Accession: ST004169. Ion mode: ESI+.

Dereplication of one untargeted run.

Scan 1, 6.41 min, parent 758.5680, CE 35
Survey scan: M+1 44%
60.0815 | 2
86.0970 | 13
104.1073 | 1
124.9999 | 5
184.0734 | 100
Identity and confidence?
phosphatidylcholine; PC 34:2; C42H80NO8P; [M+H]+.
Assigned peaks: 184.0734 = C5H15NO4P+ | 124.9999 = C2H6O4P+ | 86.0970 = C5H12N+

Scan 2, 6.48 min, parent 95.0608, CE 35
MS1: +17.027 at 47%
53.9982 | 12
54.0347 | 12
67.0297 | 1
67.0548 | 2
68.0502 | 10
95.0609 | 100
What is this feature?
Composition C5H7N2+; not identified further. May be an in-source fragment.
Assigned peaks: 95.0609 = C5H7N2+ (precursor) | 68.0502 = C4H6N+ (loss of HCN) | 67.0297 = C3H3N2+ (loss of C2H4) | 54.0347 = C3H4N+ (loss of C2H3N)

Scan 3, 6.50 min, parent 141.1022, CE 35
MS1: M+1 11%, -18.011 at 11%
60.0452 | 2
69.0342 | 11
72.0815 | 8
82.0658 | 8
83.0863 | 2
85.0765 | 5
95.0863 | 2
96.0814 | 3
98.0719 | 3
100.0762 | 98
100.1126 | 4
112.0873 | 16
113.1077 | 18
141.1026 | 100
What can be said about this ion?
Composition C7H13N2O+; not identified further.
Assigned peaks: 141.1026 = C7H13N2O+ (precursor) | 113.1077 = C6H13N2+ (loss of CO) | 100.0762 = C5H10NO+ (loss of C2H3N) | 85.0765 = C4H9N2+ (loss of C3H4O) | 82.0658 = C5H8N+ (loss of C2H5NO) | 72.0815 = C4H10N+ (loss of C3H3NO) | 69.0342 = C4H5O+ (loss of C3H8N2)

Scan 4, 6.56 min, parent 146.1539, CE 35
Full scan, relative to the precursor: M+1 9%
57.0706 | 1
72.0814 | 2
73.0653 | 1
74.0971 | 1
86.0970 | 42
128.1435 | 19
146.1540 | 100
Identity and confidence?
Composition C8H20NO+; not identified further.
Assigned peaks: 146.1540 = C8H20NO+ (precursor) | 128.1435 = C8H18N+ (loss of H2O) | 86.0970 = C5H12N+ (loss of C3H8O) | 72.0814 = C4H10N+ (loss of C4H10O)

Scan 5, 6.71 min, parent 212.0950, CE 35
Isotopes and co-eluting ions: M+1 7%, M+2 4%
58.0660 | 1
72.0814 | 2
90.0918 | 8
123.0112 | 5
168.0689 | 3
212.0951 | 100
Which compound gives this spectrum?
Composition C7H18NO4S+; not identified further. Likely class: Organic sulfonic acids and derivatives.
Assigned peaks: 212.0951 = C7H18NO4S+ (precursor) | 168.0689 = C5H14NO3S+ (loss of C2H4O) | 123.0112 = C3H7O3S+ (loss of C4H11NO) | 90.0918 = C4H12NO+ | 72.0814 = C4H10N+ | 58.0660 = C3H8N+
Structure candidates for C7H17NO4S [M+H]+, most likely first: 30% C[N+](C)(CCO)CCCS(=O)(=O)[O-] | 70% something else

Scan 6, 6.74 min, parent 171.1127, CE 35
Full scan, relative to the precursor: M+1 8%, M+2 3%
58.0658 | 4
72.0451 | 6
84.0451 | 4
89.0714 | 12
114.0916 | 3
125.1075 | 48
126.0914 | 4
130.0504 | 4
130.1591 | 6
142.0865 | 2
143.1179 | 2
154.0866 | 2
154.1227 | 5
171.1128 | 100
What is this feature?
Composition C8H15N2O2+; not identified further.
Assigned peaks: 171.1128 = C8H15N2O2+ (precursor) | 154.0866 = C8H12NO2+ (loss of NH3) | 143.1179 = C7H15N2O+ (loss of CO) | 142.0865 = C7H12NO2+ (loss of CH3N) | 126.0914 = C7H12NO+ (loss of CH3NO) | 125.1075 = C7H13N2+ (loss of CH2O2) | 114.0916 = C6H12NO+ (loss of C2H3NO) | 89.0714 = C3H9N2O+ (loss of C5H6O) | 84.0451 = C4H6NO+ (loss of C4H9NO) | 72.0451 = C3H6NO+ (loss of C5H9NO) | 58.0658 = C3H8N+

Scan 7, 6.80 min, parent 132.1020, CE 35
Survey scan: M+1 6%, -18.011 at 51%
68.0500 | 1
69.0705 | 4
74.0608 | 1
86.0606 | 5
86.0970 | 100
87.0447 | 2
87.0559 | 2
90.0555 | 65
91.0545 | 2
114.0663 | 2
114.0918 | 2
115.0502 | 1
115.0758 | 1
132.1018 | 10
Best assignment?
Likely formula C6H13NO2 ([M+H]+, ion C6H14NO2+). Likely class: Carboxylic acids and derivatives.
Assigned peaks: 132.1018 = C6H14NO2+ (precursor) | 90.0555 = C3H8NO2+ (loss of C3H6) | 86.0970 = C5H12N+ (loss of CH2O2) | 86.0606 = C4H8NO+ (loss of C2H6O)
Structure candidates for C6H13NO2 [M+H]+, most likely first: 28% Leucine, CC(C)CC(N)C(=O)O | 6% Isoleucine, CCC(C)C(N)C(=O)O | 66% something else

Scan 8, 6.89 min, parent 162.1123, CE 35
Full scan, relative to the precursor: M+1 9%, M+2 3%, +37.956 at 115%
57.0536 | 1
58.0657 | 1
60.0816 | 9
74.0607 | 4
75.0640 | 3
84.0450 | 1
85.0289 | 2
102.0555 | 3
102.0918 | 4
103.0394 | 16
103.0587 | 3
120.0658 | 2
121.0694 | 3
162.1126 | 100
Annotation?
Composition C7H16NO3+; not identified further. Likely class: Organonitrogen compounds.
Assigned peaks: 162.1126 = C7H16NO3+ (precursor) | 120.0658 = C4H10NO3+ (loss of C3H6) | 103.0394 = C4H7O3+ (loss of C3H9N) | 102.0918 = C5H12NO+ (loss of C2H4O2) | 102.0555 = C4H8NO2+ (loss of C3H8O) | 85.0289 = C4H5O2+ (loss of C3H11NO) | 74.0607 = C3H8NO+ (loss of C4H8O2) | 60.0816 = C3H10N+

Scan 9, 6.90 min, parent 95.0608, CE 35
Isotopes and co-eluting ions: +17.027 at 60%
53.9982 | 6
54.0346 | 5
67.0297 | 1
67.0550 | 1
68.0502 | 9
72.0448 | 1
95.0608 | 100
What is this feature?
Composition C5H7N2+; not identified further.
Assigned peaks: 95.0608 = C5H7N2+ (precursor) | 68.0502 = C4H6N+ (loss of HCN) | 67.0297 = C3H3N2+ (loss of C2H4) | 54.0346 = C3H4N+ (loss of C2H3N)

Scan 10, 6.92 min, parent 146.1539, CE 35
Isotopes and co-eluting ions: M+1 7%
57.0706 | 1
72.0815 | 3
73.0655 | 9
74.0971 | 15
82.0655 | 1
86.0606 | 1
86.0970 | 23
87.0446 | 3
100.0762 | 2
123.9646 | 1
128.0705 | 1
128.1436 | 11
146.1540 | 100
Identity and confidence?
Likely formula C8H19NO ([M+H]+, ion C8H20NO+). Likely class: Organonitrogen compounds.
Assigned peaks: 146.1540 = C8H20NO+ (precursor) | 128.1436 = C8H18N+ (loss of H2O) | 86.0970 = C5H12N+ (loss of C3H8O) | 74.0971 = C4H12N+ (loss of C4H8O) | 73.0655 = C4H9O+ (loss of C4H11N) | 72.0815 = C4H10N+ (loss of C4H10O)

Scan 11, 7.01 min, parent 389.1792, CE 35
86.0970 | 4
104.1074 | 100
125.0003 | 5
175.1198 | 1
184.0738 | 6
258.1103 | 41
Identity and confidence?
Unassigned.

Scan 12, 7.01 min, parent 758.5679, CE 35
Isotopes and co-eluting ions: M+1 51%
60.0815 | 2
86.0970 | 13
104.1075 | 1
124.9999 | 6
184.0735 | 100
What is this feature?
PC 34:2, C42H80NO8P, [M+H]+; phosphatidylcholine by its class-specific fragments.
Assigned peaks: 184.0735 = C5H15NO4P+ | 124.9999 = C2H6O4P+ | 86.0970 = C5H12N+

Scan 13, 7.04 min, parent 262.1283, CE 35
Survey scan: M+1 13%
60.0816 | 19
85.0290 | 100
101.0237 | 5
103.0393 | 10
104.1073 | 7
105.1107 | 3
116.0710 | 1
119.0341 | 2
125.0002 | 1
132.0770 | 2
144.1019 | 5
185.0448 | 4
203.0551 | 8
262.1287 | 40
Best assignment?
CAR 4:1;O2, C11H19NO6, [M+H]+ (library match). Only the carbons, unsaturation and extra oxygens of the chain are known. Compound class: acylcarnitine.
Assigned peaks: 262.1287 = C11H20NO6+ (precursor) | 203.0551 = C8H11O6+ (loss of C3H9N) | 185.0448 = C8H9O5+ (loss of C3H11NO) | 144.1019 = C7H14NO2+ | 103.0393 = C4H7O3+ | 101.0237 = C4H5O3+ | 85.0290 = C4H5O2+ | 60.0816 = C3H10N+

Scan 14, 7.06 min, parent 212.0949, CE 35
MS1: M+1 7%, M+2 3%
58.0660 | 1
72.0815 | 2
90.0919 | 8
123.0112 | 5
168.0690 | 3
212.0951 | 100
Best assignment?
Composition C7H18NO4S+; not identified further. Likely class: Organic sulfonic acids and derivatives.
Assigned peaks: 212.0951 = C7H18NO4S+ (precursor) | 168.0690 = C5H14NO3S+ (loss of C2H4O) | 123.0112 = C3H7O3S+ (loss of C4H11NO) | 90.0919 = C4H12NO+ | 72.0815 = C4H10N+ | 58.0660 = C3H8N+
Structure candidates for C7H17NO4S [M+H]+, most likely first: 30% C[N+](C)(CCO)CCCS(=O)(=O)[O-] | 70% something else

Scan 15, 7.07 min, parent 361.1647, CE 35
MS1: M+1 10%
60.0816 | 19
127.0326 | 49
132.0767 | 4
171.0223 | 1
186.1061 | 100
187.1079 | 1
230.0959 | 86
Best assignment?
Not annotated.

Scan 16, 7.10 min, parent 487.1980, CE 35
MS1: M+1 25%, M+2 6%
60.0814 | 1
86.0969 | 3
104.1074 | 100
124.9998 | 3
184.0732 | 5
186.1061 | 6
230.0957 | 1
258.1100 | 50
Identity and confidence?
Unknown.

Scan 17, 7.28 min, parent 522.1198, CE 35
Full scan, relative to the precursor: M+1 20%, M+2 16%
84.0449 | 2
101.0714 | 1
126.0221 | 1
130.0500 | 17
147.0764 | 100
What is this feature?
No annotation.

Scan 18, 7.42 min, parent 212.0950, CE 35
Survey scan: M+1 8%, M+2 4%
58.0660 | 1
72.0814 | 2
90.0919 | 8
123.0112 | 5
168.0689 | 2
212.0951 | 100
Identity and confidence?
Composition C7H18NO4S+; not identified further. Likely class: Organic sulfonic acids and derivatives.
Assigned peaks: 212.0951 = C7H18NO4S+ (precursor) | 168.0689 = C5H14NO3S+ (loss of C2H4O) | 123.0112 = C3H7O3S+ (loss of C4H11NO) | 90.0919 = C4H12NO+ | 72.0814 = C4H10N+ | 58.0660 = C3H8N+
Structure candidates for C7H17NO4S [M+H]+, most likely first: 30% C[N+](C)(CCO)CCCS(=O)(=O)[O-] | 70% something else

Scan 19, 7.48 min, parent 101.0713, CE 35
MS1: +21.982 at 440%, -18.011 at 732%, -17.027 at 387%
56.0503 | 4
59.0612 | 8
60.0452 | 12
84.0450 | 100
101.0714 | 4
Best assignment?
Composition C4H9N2O+; not identified further.
Assigned peaks: 101.0714 = C4H9N2O+ (precursor) | 84.0450 = C4H6NO+ (loss of NH3) | 60.0452 = C2H6NO+ (loss of C2H3N) | 59.0612 = C2H7N2+ (loss of C2H2O) | 56.0503 = C3H6N+ (loss of CH3NO)

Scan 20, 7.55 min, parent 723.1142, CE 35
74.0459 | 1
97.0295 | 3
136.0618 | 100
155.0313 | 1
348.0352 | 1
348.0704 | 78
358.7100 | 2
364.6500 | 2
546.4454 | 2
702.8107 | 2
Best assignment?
Not annotated.

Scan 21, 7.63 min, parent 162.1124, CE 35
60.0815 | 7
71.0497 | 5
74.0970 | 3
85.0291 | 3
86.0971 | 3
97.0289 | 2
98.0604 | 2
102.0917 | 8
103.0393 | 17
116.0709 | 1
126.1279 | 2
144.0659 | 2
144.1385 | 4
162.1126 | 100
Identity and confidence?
Composition C7H16NO3+; not identified further.
Assigned peaks: 162.1126 = C7H16NO3+ (precursor) | 116.0709 = C5H10NO2+ (loss of C2H6O) | 103.0393 = C4H7O3+ (loss of C3H9N) | 102.0917 = C5H12NO+ (loss of C2H4O2) | 98.0604 = C5H8NO+ (loss of C2H8O2) | 86.0971 = C5H12N+ (loss of C2H4O3) | 85.0291 = C4H5O2+ (loss of C3H11NO) | 74.0970 = C4H12N+ (loss of C3H4O3) | 71.0497 = C4H7O+ (loss of C3H9NO2) | 60.0815 = C3H10N+

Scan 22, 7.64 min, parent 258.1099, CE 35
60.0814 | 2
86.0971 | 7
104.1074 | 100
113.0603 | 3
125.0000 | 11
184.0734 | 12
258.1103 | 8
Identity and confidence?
[M+H]+ of Glycero-3-phosphocholine (C8H20NO6P); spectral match. C[N+](C)(C)CCOP(=O)([O-])OCC(O)CO. (Lipids and lipid-like molecules / Glycerophospholipids).
Assigned peaks: 258.1103 = C8H21NO6P+ (precursor) | 184.0734 = C5H15NO4P+ (loss of C3H6O2) | 125.0000 = C2H6O4P+ | 104.1074 = C5H14NO+ | 86.0971 = C5H12N+ | 60.0814 = C3H10N+

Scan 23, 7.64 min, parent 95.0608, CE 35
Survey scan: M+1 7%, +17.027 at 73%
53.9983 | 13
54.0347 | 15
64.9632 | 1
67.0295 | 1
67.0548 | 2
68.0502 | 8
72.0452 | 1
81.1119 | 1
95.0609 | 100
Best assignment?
Composition C5H7N2+; not identified further.
Assigned peaks: 95.0609 = C5H7N2+ (precursor) | 68.0502 = C4H6N+ (loss of HCN) | 67.0295 = C3H3N2+ (loss of C2H4) | 54.0347 = C3H4N+ (loss of C2H3N)

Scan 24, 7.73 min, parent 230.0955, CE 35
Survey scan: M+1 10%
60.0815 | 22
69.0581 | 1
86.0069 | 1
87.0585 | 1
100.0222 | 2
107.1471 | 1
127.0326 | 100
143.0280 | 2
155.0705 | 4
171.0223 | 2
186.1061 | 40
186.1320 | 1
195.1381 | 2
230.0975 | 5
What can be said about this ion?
[M+H]+ of Ergothioneine (C9H15N3O2S); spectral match. C[N+](C)(C)C(Cc1c[nH]c(=S)[nH]1)C(=O)[O-]. (Organic acids and derivatives > Carboxylic acids and derivatives).
Assigned peaks: 230.0975 = C9H16N3O2S+ (precursor) | 186.1061 = C8H16N3S+ (loss of CO2) | 171.0223 = C6H7N2O2S+ (loss of C3H9N) | 143.0280 = C5H7N2OS+ (loss of C4H9NO) | 127.0326 = C5H7N2S+ | 100.0222 = C4H6NS+ | 86.0069 = C3H4NS+ | 60.0815 = C3H10N+ protonated trimethylamine

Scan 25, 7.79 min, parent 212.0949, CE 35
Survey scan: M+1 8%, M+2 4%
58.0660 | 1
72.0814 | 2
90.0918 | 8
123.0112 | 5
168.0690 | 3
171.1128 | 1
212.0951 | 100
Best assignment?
Composition C7H18NO4S+; not identified further. Likely class: Organic sulfonic acids and derivatives.
Assigned peaks: 212.0951 = C7H18NO4S+ (precursor) | 168.0690 = C5H14NO3S+ (loss of C2H4O) | 123.0112 = C3H7O3S+ (loss of C4H11NO) | 90.0918 = C4H12NO+ | 72.0814 = C4H10N+ | 58.0660 = C3H8N+

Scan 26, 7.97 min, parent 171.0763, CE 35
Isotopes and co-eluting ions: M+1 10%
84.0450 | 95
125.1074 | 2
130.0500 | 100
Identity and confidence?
Composition C7H11N2O3+; not identified further.
Assigned peaks: 130.0500 = C5H8NO3+ (loss of C2H3N) | 84.0450 = C4H6NO+ (loss of C3H5NO2)

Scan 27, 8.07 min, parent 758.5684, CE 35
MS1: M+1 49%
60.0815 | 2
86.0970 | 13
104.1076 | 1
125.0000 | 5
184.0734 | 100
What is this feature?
[M+H]+ of PC 34:2, C42H80NO8P (rule-based lipid annotation).
Assigned peaks: 184.0734 = C5H15NO4P+ | 125.0000 = C2H6O4P+ | 86.0970 = C5H12N+

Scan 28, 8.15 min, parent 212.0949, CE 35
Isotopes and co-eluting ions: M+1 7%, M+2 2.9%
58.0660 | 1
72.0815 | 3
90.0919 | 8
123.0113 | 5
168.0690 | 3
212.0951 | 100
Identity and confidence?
Composition C7H18NO4S+; not identified further. Likely class: Organic sulfonic acids and derivatives.
Assigned peaks: 212.0951 = C7H18NO4S+ (precursor) | 168.0690 = C5H14NO3S+ (loss of C2H4O) | 123.0113 = C3H7O3S+ (loss of C4H11NO) | 90.0919 = C4H12NO+ | 72.0815 = C4H10N+ | 58.0660 = C3H8N+
Structure candidates for C7H17NO4S [M+H]+, most likely first: 30% C[N+](C)(CCO)CCCS(=O)(=O)[O-] | 70% something else

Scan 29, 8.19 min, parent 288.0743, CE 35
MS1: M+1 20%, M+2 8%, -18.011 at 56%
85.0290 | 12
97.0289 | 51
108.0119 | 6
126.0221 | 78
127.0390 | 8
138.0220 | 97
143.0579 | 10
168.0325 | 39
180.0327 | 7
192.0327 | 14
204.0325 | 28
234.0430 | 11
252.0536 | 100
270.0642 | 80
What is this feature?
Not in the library, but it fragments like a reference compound (O=S(=O)(O)CCNCC(O)C(O)C(O)CO) offset by +27.9949 = +CO. Likely C8H17NO8S, observed as [M+H]+. The scaffold is a hypothesis.
Assigned peaks: 270.0642 = C8H16NO7S+ (loss of H2O) | 252.0536 = C8H14NO6S+ (loss of 2 H2O) | 234.0430 = C8H12NO5S+ (loss of 3 H2O) | 204.0325 = C7H10NO4S+ (loss of CH8O4) | 192.0327 = C6H10NO4S+ (loss of C2H8O4) | 180.0327 = C5H10NO4S+ | 168.0325 = C4H10NO4S+ | 138.0220 = C3H8NO3S+ | 127.0390 = C6H7O3+ | 126.0221 = C2H8NO3S+ | 108.0119 = C2H6NO2S+ | 97.0289 = C5H5O2+

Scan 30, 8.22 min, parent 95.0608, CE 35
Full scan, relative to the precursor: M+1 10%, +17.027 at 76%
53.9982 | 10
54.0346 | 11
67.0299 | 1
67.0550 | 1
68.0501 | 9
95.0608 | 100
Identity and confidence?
Composition C5H7N2+; not identified further.
Assigned peaks: 95.0608 = C5H7N2+ (precursor) | 68.0501 = C4H6N+ (loss of HCN) | 67.0299 = C3H3N2+ (loss of C2H4) | 54.0346 = C3H4N+ (loss of C2H3N)

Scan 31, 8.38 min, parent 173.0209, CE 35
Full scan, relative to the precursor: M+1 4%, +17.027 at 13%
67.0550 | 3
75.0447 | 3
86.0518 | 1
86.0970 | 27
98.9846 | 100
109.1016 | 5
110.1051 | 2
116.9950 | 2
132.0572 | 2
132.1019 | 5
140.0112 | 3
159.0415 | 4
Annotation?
Unknown.

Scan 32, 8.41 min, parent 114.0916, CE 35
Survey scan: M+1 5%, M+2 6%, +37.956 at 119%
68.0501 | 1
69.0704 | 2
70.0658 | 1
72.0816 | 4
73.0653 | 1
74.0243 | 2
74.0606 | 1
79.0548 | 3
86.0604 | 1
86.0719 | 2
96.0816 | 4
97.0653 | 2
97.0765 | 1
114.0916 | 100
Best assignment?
Composition C6H12NO+; not identified further.
Assigned peaks: 114.0916 = C6H12NO+ (precursor) | 97.0653 = C6H9O+ (loss of NH3) | 96.0816 = C6H10N+ (loss of H2O) | 86.0604 = C4H8NO+ (loss of C2H4) | 79.0548 = C6H7+ (loss of H2O + NH3) | 74.0606 = C3H8NO+ (loss of C3H4) | 73.0653 = C4H9O+ (loss of C2H3N) | 72.0816 = C4H10N+ (loss of C2H2O) | 70.0658 = C4H8N+ (loss of C2H4O) | 69.0704 = C5H9+ (loss of CH3NO) | 68.0501 = C4H6N+ (loss of C2H6O)

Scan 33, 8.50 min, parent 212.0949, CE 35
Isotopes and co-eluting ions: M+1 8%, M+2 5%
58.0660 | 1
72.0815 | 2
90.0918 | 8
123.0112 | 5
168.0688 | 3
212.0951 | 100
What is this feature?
Composition C7H18NO4S+; not identified further. Likely class: Organic sulfonic acids and derivatives.
Assigned peaks: 212.0951 = C7H18NO4S+ (precursor) | 168.0688 = C5H14NO3S+ (loss of C2H4O) | 123.0112 = C3H7O3S+ (loss of C4H11NO) | 90.0918 = C4H12NO+ | 72.0815 = C4H10N+ | 58.0660 = C3H8N+
Structure candidates for C7H17NO4S [M+H]+, most likely first: 30% C[N+](C)(CCO)CCCS(=O)(=O)[O-] | 70% something else
